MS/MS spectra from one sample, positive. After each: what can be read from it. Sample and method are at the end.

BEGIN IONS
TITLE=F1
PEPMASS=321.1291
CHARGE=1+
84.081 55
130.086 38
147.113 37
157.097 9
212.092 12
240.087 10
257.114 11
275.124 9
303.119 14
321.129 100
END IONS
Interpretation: Likely formula C12H20N2O8 ([M+H]+, ion C12H21N2O8+). Class: Carboxylic acids and derivatives. It comes off at 69 s. Collision energy 30.
Chance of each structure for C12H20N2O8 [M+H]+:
  NC(CCCCNC(=O)C(O)(CC(=O)O)CC(=O)O)C(=O)O, p=0.16
  NCCCCC(NC(=O)C(O)(CC(=O)O)CC(=O)O)C(=O)O (in silico), p=0.03
  NCCCCC(N)C(=O)OC(=O)CC(O)(CC(=O)O)C(=O)O, p=0.03
  NC(CCCCNC(=O)CC(O)(CC(=O)O)C(=O)O)C(=O)O (in silico), p=0.03
  none of these, p=0.75
Peak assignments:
  321.129 C12H21N2O8+ precursor
  303.119 C12H19N2O7+
  275.124 C11H19N2O6+
  257.114 C11H17N2O5+
  240.087 C11H14NO5+
  212.092 C10H14NO4+
  157.097 C7H13N2O2+
  147.113 C6H15N2O2+
  130.086 C6H12NO2+
  84.081 C5H10N+

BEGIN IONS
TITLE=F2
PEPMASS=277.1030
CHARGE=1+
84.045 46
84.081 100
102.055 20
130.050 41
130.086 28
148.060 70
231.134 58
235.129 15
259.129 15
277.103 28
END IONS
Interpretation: Likely formula C10H16N2O7 ([M+H]+, ion C10H17N2O7+). Class: Carboxylic acids and derivatives. It comes off at 69 s. Collision energy 30.
Chance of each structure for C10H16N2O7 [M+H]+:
  Glu-glu, NC(CCC(=O)O)C(=O)NC(CCC(=O)O)C(=O)O, p=0.24
  .gamma.-Glutamyl-L-glutamic Acid, NC(CCC(=O)NC(CCC(=O)O)C(=O)O)C(=O)O, p=0.11
  none of these, p=0.65
Peak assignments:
  277.103 C10H17N2O7+ precursor
  148.060 C5H10NO4+
  130.086 C6H12NO2+
  130.050 C5H8NO3+
  102.055 C4H8NO2+
  84.081 C5H10N+
  84.045 C4H6NO+

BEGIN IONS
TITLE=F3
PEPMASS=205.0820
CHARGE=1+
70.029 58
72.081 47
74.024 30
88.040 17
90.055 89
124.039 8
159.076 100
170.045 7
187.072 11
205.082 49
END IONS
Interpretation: Composition C7H13N2O5+; not identified further. It comes off at 69 s. Collision energy 30.
Peak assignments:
  205.082 C7H13N2O5+ precursor
  187.072 C7H11N2O4+
  170.045 C7H8NO4+
  159.076 C6H11N2O3+
  124.039 C6H6NO2+
  90.055 C3H8NO2+
  88.040 C3H6NO2+
  74.024 C2H4NO2+
  72.081 C4H10N+
  70.029 C3H4NO+

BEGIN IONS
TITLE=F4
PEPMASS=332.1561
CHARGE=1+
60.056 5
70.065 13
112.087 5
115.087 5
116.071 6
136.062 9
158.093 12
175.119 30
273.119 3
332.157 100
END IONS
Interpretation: Likely formula C12H21N5O6 ([M+H]+, ion C12H22N5O6+). It comes off at 69 s. Collision energy 30.
Peak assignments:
  332.157 C12H22N5O6+ precursor
  273.119 C10H17N4O5+
  175.119 C6H15N4O2+
  158.093 C6H12N3O2+
  136.062 C5H6N5+
  116.071 C5H10NO2+
  115.087 C5H11N2O+
  112.087 C5H10N3+
  70.065 C4H8N+

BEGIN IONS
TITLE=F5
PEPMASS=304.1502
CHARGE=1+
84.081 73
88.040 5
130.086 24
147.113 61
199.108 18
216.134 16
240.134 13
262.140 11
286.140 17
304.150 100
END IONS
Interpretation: Likely formula C12H21N3O6 ([M+H]+, ion C12H22N3O6+). Class: Carboxylic acids and derivatives. It comes off at 69 s. Collision energy 30.
Peak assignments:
  304.150 C12H22N3O6+ precursor
  286.140 C12H20N3O5+
  262.140 C10H20N3O5+
  240.134 C11H18N3O3+
  216.134 C9H18N3O3+
  199.108 C9H15N2O3+
  147.113 C6H15N2O2+
  130.086 C6H12NO2+
  88.040 C3H6NO2+
  84.081 C5H10N+

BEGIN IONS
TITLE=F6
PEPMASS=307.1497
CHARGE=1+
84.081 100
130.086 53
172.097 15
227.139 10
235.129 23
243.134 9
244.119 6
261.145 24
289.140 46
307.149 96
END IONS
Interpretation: Likely formula C12H22N2O7 ([M+H]+, ion C12H23N2O7+). Class: Carboxylic acids and derivatives. It comes off at 69 s. Collision energy 30.
Peak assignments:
  307.149 C12H23N2O7+ precursor
  289.140 C12H21N2O6+
  261.145 C11H21N2O5+
  244.119 C11H18NO5+
  243.134 C11H19N2O4+
  235.129 C9H19N2O5+
  227.139 C11H19N2O3+
  172.097 C8H14NO3+
  130.086 C6H12NO2+
  84.081 C5H10N+

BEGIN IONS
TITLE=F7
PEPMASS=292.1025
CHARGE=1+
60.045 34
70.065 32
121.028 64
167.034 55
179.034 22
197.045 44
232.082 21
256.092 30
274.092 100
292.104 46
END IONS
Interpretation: Composition C11H18NO8+; not identified further. It comes off at 70 s. Collision energy 30.
Peak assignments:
  292.104 C11H18NO8+ precursor
  274.092 C11H16NO7+
  232.082 C9H14NO6+
  197.045 C9H9O5+
  179.034 C9H7O4+
  167.034 C8H7O4+
  121.028 C7H5O2+
  70.065 C4H8N+
  60.045 C2H6NO+

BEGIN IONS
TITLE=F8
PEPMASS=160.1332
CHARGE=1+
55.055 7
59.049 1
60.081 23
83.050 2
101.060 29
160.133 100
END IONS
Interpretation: Composition C8H18NO2+; not identified further. It comes off at 70 s. Collision energy 30.
Peak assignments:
  160.133 C8H18NO2+ precursor
  101.060 C5H9O2+
  83.050 C5H7O+
  60.081 C3H10N+
  55.055 C4H7+

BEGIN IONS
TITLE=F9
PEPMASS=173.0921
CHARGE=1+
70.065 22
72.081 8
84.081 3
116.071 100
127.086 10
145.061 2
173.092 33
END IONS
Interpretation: Composition C7H13N2O3+; not identified further. Class: Carboxylic acids and derivatives. It comes off at 70 s. Collision energy 30.
Peak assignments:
  173.092 C7H13N2O3+ precursor
  127.086 C6H11N2O+
  116.071 C5H10NO2+
  72.081 C4H10N+
  70.065 C4H8N+

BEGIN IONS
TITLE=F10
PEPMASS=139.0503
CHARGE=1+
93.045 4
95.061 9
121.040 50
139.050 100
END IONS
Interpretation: Composition C6H7N2O2+; not identified further. Class: Azoles. Possibly formed in the source. It comes off at 70 s. Collision energy 30.
Peak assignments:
  139.050 C6H7N2O2+ precursor
  121.040 C6H5N2O+
  95.061 C5H7N2+
  93.045 C5H5N2+

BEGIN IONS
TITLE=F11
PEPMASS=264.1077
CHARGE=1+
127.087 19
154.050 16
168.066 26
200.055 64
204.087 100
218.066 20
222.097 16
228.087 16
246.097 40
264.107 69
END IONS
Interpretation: Composition C10H18NO7+; not identified further. It comes off at 70 s. Collision energy 30.
Peak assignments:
  264.107 C10H18NO7+ precursor
  246.097 C10H16NO6+
  228.087 C10H14NO5+
  222.097 C8H16NO6+
  218.066 C8H12NO6+
  204.087 C8H14NO5+
  200.055 C8H10NO5+
  168.066 C8H10NO3+
  154.050 C7H8NO3+

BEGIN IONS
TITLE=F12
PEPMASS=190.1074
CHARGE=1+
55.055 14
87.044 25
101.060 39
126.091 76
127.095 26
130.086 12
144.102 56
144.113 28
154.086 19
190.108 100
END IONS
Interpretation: Composition C8H16NO4+; not identified further. Class: Carboxylic acids and derivatives. It comes off at 71 s. Collision energy 30.
Peak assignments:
  190.108 C8H16NO4+ precursor
  154.086 C8H12NO2+
  144.102 C7H14NO2+
  130.086 C6H12NO2+
  126.091 C7H12NO+
  101.060 C5H9O2+
  87.044 C4H7O2+
  55.055 C4H7+

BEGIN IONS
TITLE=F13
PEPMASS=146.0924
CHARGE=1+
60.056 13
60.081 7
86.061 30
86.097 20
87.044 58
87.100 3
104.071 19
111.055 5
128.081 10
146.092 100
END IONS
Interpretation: C5H11N3O2, seen as [M+H]+. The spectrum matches 4-guanidinobutanoic acid, N=C(N)NCCCC(=O)O (MSI level 2). Compound class: Carboxylic acids and derivatives. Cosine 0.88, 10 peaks. It comes off at 71 s. Collision energy 30.
Peak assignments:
  146.092 C5H12N3O2+ precursor
  128.081 C5H10N3O+
  111.055 C5H7N2O+
  104.071 C4H10NO2+
  87.044 C4H7O2+ (piece *CCCC(=O)O)
  86.061 C4H8NO+
  60.081 C3H10N+

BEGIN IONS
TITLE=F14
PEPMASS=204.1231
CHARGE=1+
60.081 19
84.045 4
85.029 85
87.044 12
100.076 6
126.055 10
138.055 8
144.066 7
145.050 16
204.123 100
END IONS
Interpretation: Composition C9H18NO4+; not identified further. It comes off at 71 s. Collision energy 30.
Chance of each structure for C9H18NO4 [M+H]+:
  Acetylcarnitine, CC(=O)OC(CC(=O)O)C[N+](C)(C)C, p=0.30
  none of these, p=0.70
Peak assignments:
  204.123 C9H18NO4+ precursor
  145.050 C6H9O4+
  144.066 C6H10NO3+
  138.055 C7H8NO2+
  126.055 C6H8NO2+
  100.076 C5H10NO+
  87.044 C4H7O2+
  85.029 C4H5O2+
  84.045 C4H6NO+
  60.081 C3H10N+

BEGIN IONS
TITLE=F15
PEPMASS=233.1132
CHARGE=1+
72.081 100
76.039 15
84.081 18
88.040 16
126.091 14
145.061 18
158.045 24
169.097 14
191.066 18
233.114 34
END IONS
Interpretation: Likely formula C9H16N2O5 ([M+H]+, ion C9H17N2O5+). Class: Carboxylic acids and derivatives. It comes off at 72 s. Collision energy 30.
Peak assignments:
  233.114 C9H17N2O5+ precursor
  191.066 C6H11N2O5+
  169.097 C8H13N2O2+
  158.045 C6H8NO4+
  145.061 C5H9N2O3+
  126.091 C7H12NO+
  88.040 C3H6NO2+
  84.081 C5H10N+
  76.039 C2H6NO2+
  72.081 C4H10N+

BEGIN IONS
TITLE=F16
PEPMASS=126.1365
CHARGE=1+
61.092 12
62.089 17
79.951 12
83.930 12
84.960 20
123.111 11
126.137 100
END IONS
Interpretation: No confident match or formula. It comes off at 72 s. Collision energy 30.

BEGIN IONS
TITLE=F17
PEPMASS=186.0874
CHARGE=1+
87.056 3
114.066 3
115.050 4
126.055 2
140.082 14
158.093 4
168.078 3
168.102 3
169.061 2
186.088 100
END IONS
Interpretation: Composition C7H12N3O3+; not identified further. It comes off at 73 s. Collision energy 30.
Peak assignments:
  186.088 C7H12N3O3+ precursor
  169.061 C7H9N2O3+
  158.093 C6H12N3O2+
  140.082 C6H10N3O+
  126.055 C6H8NO2+
  115.050 C4H7N2O2+
  114.066 C4H8N3O+
  87.056 C3H7N2O+

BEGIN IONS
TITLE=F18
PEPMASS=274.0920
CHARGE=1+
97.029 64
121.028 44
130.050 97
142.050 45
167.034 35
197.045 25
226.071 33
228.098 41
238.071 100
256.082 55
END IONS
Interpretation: No annotation. It comes off at 73 s. Collision energy 30.

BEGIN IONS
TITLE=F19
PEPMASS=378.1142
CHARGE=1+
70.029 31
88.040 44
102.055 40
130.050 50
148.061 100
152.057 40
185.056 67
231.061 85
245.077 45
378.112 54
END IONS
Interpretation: No confident match or formula. It comes off at 73 s. Collision energy 30.

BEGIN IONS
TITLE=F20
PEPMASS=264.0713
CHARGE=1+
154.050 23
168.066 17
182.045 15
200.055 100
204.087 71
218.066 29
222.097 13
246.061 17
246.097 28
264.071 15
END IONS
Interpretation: Likely formula C9H13NO8 ([M+H]+, ion C9H14NO8+). Class: Carboxylic acids and derivatives. It comes off at 76 s. Collision energy 30.
Peak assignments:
  264.071 C9H14NO8+ precursor
  246.061 C9H12NO7+
  218.066 C8H12NO6+
  200.055 C8H10NO5+
  182.045 C8H8NO4+
  168.066 C8H10NO3+
  154.050 C7H8NO3+

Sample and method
Acquired on: Thermo Q Exactive Orbitrap
Run type: pooled QC
Sample: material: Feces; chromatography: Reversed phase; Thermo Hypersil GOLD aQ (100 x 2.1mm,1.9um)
Dataset: An anaerobic pathogen operates oxidative metabolism to colonize the inflamed intestine
